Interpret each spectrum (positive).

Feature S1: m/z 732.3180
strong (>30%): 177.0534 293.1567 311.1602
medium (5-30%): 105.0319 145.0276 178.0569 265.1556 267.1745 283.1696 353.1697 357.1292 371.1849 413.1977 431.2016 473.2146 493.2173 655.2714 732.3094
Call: Not annotated. Eluted at 5.3 min.

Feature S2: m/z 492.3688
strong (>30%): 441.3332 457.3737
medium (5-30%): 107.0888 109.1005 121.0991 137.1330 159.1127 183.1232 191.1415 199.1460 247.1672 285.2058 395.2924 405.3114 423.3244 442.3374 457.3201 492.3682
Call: No confident match or formula. Eluted at 5.4 min.

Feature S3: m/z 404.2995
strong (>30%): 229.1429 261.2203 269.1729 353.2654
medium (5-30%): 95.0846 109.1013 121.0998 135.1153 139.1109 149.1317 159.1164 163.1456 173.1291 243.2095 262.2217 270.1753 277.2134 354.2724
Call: Ion C21H42NO6+, likely [M+NH4]+ of C21H38O6; structure open. Eluted at 5.4 min.
Fragment ions: m/z 277.2134 C18H29O2+; m/z 261.2203 C18H29O+; m/z 243.2095 C18H27+; m/z 229.1429 C12H21O4+; m/z 159.1164 C12H15+; m/z 139.1109 C9H15O+; m/z 109.1013 C8H13+; m/z 95.0846 C7H11+

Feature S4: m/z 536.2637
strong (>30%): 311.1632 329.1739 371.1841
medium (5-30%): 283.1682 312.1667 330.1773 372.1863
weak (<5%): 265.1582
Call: Ion C31H38NO7+, likely [M+NH4]+ of C31H34O7; structure open. Eluted at 5.4 min.
Fragment ions: m/z 371.1841 C22H27O5+; m/z 329.1739 C20H25O4+; m/z 311.1632 C20H23O3+; m/z 283.1682 C19H23O2+
Possible structures for C31H34O7 [M+NH4]+ (probability): C=C1C(OC(=O)C=Cc2ccccc2)CCC2(C)C(=O)C(OC(C)=O)C34C(C)C(=O)CC(C(=O)C123)C4(C)C (in silico) (5%); C=C1C(OC(=O)C=Cc2ccccc2)CCC2(C)C(=O)C(=O)C3=C(C)C(=O)CC(C(OC(C)=O)C12)C3(C)C (in silico) (5%); not listed (90%)

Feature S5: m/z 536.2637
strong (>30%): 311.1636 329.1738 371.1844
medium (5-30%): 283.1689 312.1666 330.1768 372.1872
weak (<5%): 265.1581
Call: Composition C31H38NO7+; not identified further. Eluted at 5.5 min.
Fragment ions: m/z 329.1738 C20H25O4+; m/z 311.1636 C23H21N+•; m/z 265.1581 C19H21O+

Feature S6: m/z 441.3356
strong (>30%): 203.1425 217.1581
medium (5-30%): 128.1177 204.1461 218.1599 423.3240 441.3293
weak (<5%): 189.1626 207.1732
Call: Composition C29H45O3+; not identified further. Likely class: Prenol lipids. Eluted at 5.5 min.
Fragment ions: m/z 441.3293 precursor; m/z 423.3240 C29H43O2+; m/z 217.1581 C15H21O+; m/z 207.1732 C14H23O+; m/z 203.1425 C14H19O+; m/z 189.1626 C14H21+

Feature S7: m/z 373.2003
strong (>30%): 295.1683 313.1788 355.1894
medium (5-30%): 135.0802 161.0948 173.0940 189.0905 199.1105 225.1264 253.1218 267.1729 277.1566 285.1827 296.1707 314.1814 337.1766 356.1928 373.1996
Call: Composition C22H29O5+; not identified further. Eluted at 5.5 min.
Fragment ions: m/z 373.1996 precursor; m/z 355.1894 C22H27O4+; m/z 337.1766 C22H25O3+; m/z 313.1788 C20H25O3+; m/z 295.1683 C20H23O2+; m/z 285.1827 C19H25O2+; m/z 277.1566 C20H21O+; m/z 267.1729 C19H23O+; m/z 225.1264 C16H17O+; m/z 199.1105 C14H15O+; m/z 189.0905 C12H13O2+; m/z 173.0940 C12H13O+; m/z 161.0948 C11H13O+; m/z 135.0802 C9H11O+

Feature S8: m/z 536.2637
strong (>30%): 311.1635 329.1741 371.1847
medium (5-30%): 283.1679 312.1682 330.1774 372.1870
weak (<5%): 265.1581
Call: Composition C31H38NO7+; not identified further. Eluted at 5.5 min.
Fragment ions: m/z 371.1847 C25H25NO2+•; m/z 329.1741 C23H23NO+•; m/z 283.1679 C19H23O2+; m/z 265.1581 C19H21O+

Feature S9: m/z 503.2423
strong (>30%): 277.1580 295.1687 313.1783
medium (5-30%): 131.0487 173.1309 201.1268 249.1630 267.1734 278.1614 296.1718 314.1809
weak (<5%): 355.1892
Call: Composition C31H35O6+; not identified further. Eluted at 5.5 min.
Fragment ions: m/z 355.1892 C22H27O4+; m/z 313.1783 C20H25O3+; m/z 277.1580 C20H21O+; m/z 267.1734 C19H23O+; m/z 249.1630 C19H21+; m/z 201.1268 C14H17O+; m/z 173.1309 C13H17+; m/z 131.0487 C9H7O+

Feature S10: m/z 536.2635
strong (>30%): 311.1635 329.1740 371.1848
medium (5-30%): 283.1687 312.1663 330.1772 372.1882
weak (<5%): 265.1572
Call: Composition C31H38NO7+; not identified further. Eluted at 5.5 min.
Fragment ions: m/z 371.1848 C25H25NO2+•; m/z 311.1635 C20H23O3+; m/z 265.1572 C19H21O+

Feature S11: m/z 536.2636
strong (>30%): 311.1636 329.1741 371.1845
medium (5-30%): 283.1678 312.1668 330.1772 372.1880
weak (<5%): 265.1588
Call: Composition C31H38NO7+; not identified further. Eluted at 5.5 min.
Fragment ions: m/z 329.1741 C23H23NO+•; m/z 311.1636 C23H21N+•; m/z 283.1678 C19H23O2+

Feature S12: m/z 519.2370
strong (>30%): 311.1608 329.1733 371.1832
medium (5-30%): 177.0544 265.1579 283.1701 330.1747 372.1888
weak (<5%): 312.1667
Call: Composition C31H35O7+; not identified further. This ion alone may not settle the call. Eluted at 5.5 min.
Fragment ions: m/z 371.1832 C22H27O5+; m/z 329.1733 C20H25O4+; m/z 311.1608 C20H23O3+; m/z 265.1579 C19H21O+

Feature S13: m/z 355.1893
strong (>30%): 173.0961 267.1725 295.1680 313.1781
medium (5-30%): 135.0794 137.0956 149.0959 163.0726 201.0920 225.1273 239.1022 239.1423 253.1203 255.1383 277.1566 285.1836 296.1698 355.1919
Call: Composition C22H27O4+; not identified further. Eluted at 5.6 min.
Fragment ions: m/z 355.1919 precursor; m/z 313.1781 C20H25O3+; m/z 295.1680 C20H23O2+; m/z 285.1836 C19H25O2+; m/z 277.1566 C20H21O+; m/z 267.1725 C19H23O+; m/z 253.1203 C17H17O2+; m/z 239.1423 C17H19O+; m/z 137.0956 C9H13O+; m/z 135.0794 C9H11O+

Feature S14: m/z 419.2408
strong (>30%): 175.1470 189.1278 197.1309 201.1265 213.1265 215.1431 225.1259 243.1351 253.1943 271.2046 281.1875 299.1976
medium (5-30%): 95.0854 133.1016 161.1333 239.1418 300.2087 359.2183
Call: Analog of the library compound (CC(=O)OC1CCC2(C)C(=CCC3C2CCC2(C)C3CC3OC32C(C)OC(C)=O)C1); mass difference +1.9793, +O -CH2. Likely C24H34O6, observed as [M+H]+. The scaffold is a hypothesis. Eluted at 5.6 min.
Fragment ions: m/z 359.2183 C22H31O4+; m/z 299.1976 C20H27O2+; m/z 281.1875 C20H25O+; m/z 271.2046 C19H27O+; m/z 253.1943 C19H25+; m/z 239.1418 C17H19O+; m/z 225.1259 C16H17O+; m/z 213.1265 C15H17O+; m/z 201.1265 C14H17O+; m/z 197.1309 C15H17+; m/z 175.1470 C13H19+; m/z 95.0854 C7H11+

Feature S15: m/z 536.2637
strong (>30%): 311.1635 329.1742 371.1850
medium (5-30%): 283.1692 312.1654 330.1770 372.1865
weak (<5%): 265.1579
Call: Composition C31H38NO7+; not identified further. Eluted at 5.6 min.
Fragment ions: m/z 371.1850 C25H25NO2+•; m/z 329.1742 C23H23NO+•; m/z 265.1579 C19H21O+

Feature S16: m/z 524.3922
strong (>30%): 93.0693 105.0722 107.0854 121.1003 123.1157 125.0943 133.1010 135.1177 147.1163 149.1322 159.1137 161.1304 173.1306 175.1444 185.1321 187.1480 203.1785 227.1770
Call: Composition C30H54NO6+; not identified further. Eluted at 5.6 min.
Fragment ions: m/z 227.1770 C17H23+; m/z 203.1785 C15H23+; m/z 173.1306 C13H17+; m/z 125.0943 C8H13O+; m/z 123.1157 C9H15+; m/z 107.0854 C8H11+; m/z 93.0693 C7H9+

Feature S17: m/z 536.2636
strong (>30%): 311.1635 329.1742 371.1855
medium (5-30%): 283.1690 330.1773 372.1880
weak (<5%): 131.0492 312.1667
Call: Composition C31H38NO7+; not identified further. Eluted at 5.6 min.
Fragment ions: m/z 371.1855 C25H25NO2+•; m/z 329.1742 C23H23NO+•; m/z 311.1635 C20H23O3+

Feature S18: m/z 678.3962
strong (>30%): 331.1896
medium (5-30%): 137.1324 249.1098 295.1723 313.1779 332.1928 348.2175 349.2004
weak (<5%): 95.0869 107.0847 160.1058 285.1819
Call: Unknown. Eluted at 5.7 min.

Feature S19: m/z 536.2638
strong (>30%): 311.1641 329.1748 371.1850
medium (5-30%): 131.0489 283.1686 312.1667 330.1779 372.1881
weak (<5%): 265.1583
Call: Composition C31H38NO7+; not identified further. Eluted at 5.7 min.
Fragment ions: m/z 371.1850 C25H25NO2+•; m/z 329.1748 C23H23NO+•; m/z 311.1641 C23H21N+•; m/z 283.1686 C19H23O2+; m/z 131.0489 C9H7O+

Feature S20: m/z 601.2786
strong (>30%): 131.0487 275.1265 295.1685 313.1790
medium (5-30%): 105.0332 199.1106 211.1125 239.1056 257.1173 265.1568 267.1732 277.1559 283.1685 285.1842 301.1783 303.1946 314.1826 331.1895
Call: Ion C36H41O8+, likely [M+H]+ of C36H40O8; structure open. Likely class: Prenol lipids. Eluted at 5.7 min.
Fragment ions: m/z 331.1895 C20H27O4+; m/z 313.1790 C20H25O3+; m/z 303.1946 C19H27O3+; m/z 301.1783 C19H25O3+; m/z 295.1685 C20H23O2+; m/z 285.1842 C19H25O2+; m/z 283.1685 C19H23O2+; m/z 277.1559 C20H21O+; m/z 275.1265 C16H19O4+; m/z 267.1732 C19H23O+; m/z 265.1568 C19H21O+; m/z 239.1056 C16H15O2+; m/z 199.1106 C14H15O+; m/z 131.0487 C9H7O+; m/z 105.0332 C7H5O+

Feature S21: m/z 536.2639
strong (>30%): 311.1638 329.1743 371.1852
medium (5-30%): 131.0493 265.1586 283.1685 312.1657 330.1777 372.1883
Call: Composition C31H38NO7+; not identified further. Eluted at 5.7 min.
Fragment ions: m/z 371.1852 C25H25NO2+•; m/z 329.1743 C23H23NO+•; m/z 311.1638 C23H21N+•; m/z 283.1685 C19H23O2+

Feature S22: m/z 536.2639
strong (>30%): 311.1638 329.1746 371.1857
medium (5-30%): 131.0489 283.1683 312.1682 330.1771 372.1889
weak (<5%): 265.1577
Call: Composition C31H38NO7+; not identified further. Eluted at 5.7 min.
Fragment ions: m/z 371.1857 C25H25NO2+•; m/z 329.1746 C23H23NO+•; m/z 311.1638 C23H21N+•; m/z 283.1683 C19H23O2+; m/z 265.1577 C19H21O+; m/z 131.0489 C9H7O+

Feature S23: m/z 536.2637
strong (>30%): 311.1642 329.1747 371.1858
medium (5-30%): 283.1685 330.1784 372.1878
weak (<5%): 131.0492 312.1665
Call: Composition C31H38NO7+; not identified further. Eluted at 5.7 min.
Fragment ions: m/z 371.1858 C25H25NO2+•; m/z 329.1747 C23H23NO+•; m/z 311.1642 C23H21N+•; m/z 283.1685 C19H23O2+

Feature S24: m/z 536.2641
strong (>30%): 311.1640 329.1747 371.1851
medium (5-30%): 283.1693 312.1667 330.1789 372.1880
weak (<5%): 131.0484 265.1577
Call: Composition C31H38NO7+; not identified further. Eluted at 5.7 min.
Fragment ions: m/z 371.1851 C25H25NO2+•; m/z 329.1747 C23H23NO+•; m/z 311.1640 C23H21N+•; m/z 265.1577 C19H21O+; m/z 131.0484 C9H7O+

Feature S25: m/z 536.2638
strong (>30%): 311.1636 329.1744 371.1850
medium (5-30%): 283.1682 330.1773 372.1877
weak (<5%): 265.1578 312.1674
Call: Composition C31H38NO7+; not identified further. Eluted at 5.7 min.
Fragment ions: m/z 371.1850 C25H25NO2+•; m/z 329.1744 C23H23NO+•; m/z 311.1636 C23H21N+•; m/z 283.1682 C19H23O2+; m/z 265.1578 C19H21O+

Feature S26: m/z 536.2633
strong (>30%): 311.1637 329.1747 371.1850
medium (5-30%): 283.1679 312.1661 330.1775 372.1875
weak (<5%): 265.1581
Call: Composition C31H38NO7+; not identified further. Eluted at 5.8 min.
Fragment ions: m/z 371.1850 C25H25NO2+•; m/z 329.1747 C23H23NO+•; m/z 311.1637 C23H21N+•; m/z 283.1679 C19H23O2+; m/z 265.1581 C19H21O+

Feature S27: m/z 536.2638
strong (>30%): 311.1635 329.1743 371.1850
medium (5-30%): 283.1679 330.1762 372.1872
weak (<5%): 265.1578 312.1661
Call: Composition C31H38NO7+; not identified further. Eluted at 5.8 min.
Fragment ions: m/z 371.1850 C25H25NO2+•; m/z 329.1743 C23H23NO+•; m/z 311.1635 C20H23O3+; m/z 283.1679 C19H23O2+; m/z 265.1578 C19H21O+

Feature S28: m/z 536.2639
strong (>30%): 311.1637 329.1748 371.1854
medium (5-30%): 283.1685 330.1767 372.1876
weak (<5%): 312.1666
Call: Composition C31H38NO7+; not identified further. Eluted at 5.8 min.
Fragment ions: m/z 371.1854 C25H25NO2+•; m/z 329.1748 C23H23NO+•; m/z 311.1637 C23H21N+•; m/z 283.1685 C19H23O2+

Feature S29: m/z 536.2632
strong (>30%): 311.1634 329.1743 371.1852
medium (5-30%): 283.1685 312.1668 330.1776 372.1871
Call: Composition C31H38NO7+; not identified further. Eluted at 5.8 min.
Fragment ions: m/z 371.1852 C25H25NO2+•; m/z 329.1743 C23H23NO+•; m/z 311.1634 C20H23O3+; m/z 283.1685 C19H23O2+

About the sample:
Sample origin: Euphorbia lagascae
Acquired on: maXis
Setting: botanical garden greenhouse
Material: whole plant, pooled specimens
Extract: ethyl acetate then acetonitrile
Method: LC-MS/MS reverse phase C18, ESI positive, qTOF maXis II
Study: Metabolomic profiles of 43 Euphorbia species
